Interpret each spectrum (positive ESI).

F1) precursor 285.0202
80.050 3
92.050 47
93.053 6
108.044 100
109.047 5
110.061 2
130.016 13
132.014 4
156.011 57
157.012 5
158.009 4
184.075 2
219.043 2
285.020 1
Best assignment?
Fragment formulas: 156.011 C6H6NO2S+, 130.016 C4H5ClN3+, 108.044 C6H6NO+, 92.050 C6H6N+. Sulfachloropyridazine, C10H9ClN4O2S, [M+H]+, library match (level 2). SMILES Nc1ccc(S(=O)(=O)Nc2ccc(Cl)nn2)cc1. Class: Benzenoids / Benzene and substituted derivatives. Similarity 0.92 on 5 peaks. RT = 3.2 min

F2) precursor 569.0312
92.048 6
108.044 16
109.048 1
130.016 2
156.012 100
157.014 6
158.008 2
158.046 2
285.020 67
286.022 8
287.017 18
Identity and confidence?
The ion is C20H19Cl2N8O4S2+. Class: Benzene and substituted derivatives. RT = 3.3 min

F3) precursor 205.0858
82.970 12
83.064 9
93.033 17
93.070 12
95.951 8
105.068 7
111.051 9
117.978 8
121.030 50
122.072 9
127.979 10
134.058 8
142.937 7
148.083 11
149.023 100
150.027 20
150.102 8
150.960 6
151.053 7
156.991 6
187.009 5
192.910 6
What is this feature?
Assigned ions: 151.053 C12H7+, 149.023 C8H5O3+, 121.030 C7H5O2+, 93.070 C7H9+, 93.033 C6H5O+. The ion is C12H13O3+. RT = 7.1 min

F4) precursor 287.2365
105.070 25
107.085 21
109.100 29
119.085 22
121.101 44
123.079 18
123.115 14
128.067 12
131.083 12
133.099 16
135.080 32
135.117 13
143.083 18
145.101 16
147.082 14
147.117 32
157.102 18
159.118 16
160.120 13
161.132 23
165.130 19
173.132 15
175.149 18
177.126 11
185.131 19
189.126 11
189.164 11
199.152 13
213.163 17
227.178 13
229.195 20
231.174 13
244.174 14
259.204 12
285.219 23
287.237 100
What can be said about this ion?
Main product ions: 161.132 C12H17+, 147.117 C11H15+, 135.080 C9H11O+, 121.101 C9H13+, 109.100 C8H13+, 105.070 C8H9+. The ion is C20H31O+. RT = 8.4 min

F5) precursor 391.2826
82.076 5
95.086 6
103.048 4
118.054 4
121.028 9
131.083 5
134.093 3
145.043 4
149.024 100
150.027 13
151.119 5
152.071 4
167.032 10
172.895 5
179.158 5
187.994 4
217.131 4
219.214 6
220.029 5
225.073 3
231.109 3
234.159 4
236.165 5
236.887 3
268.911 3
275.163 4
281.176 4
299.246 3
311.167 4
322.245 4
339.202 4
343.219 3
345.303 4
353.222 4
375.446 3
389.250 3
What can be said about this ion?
Fragment formulas: 167.032 C8H7O4+, 149.024 C8H5O3+, 121.028 C7H5O2+, 95.086 C7H11+. C24H39O4+; most likely C24H38O4 as [M+H]+. No structure assigned. Class: Benzene and substituted derivatives. RT = 8.7 min

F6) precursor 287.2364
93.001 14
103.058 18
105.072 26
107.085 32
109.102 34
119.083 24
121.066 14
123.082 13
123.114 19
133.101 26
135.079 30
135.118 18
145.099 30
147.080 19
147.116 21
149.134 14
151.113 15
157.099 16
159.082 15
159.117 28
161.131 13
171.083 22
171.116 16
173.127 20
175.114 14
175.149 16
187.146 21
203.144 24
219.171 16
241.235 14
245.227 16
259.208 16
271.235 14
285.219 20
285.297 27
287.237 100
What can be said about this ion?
The ion is C20H31O+. RT = 8.9 min

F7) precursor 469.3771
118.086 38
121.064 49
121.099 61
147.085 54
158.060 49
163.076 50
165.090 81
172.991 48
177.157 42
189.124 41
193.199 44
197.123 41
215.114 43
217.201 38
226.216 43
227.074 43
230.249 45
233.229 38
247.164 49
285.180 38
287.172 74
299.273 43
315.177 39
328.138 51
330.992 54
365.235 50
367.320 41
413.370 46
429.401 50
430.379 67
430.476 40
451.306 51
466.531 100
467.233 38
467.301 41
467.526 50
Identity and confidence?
Unknown. RT = 9.5 min

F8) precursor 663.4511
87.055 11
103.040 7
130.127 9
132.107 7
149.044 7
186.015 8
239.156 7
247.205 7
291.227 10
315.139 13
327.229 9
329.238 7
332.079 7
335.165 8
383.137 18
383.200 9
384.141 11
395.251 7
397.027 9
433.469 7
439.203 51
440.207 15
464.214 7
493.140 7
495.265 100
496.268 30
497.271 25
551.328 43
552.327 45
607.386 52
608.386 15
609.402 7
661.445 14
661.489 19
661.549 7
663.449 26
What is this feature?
Level 3: C42H63O4P | [M+H]+ | Tris(2,4-di-tert-butylphenyl)phosphate or isomer | O=P(Oc1ccc(C(C)(C)C)cc1C(C)(C)C)(Oc1ccc(C(C)(C)C)cc1C(C)(C)C)Oc1ccc(C(C)(C)C)cc1C(C)(C)C. Class: Organic acids and derivatives > Organic phosphoric acids and derivatives. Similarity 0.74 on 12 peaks. RT = 11.3 min

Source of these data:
Instrument: maXis
Study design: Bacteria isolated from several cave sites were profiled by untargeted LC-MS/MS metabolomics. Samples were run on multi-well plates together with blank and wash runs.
Run type: blank
Title: Cave Bacteria Metabolic Profiling
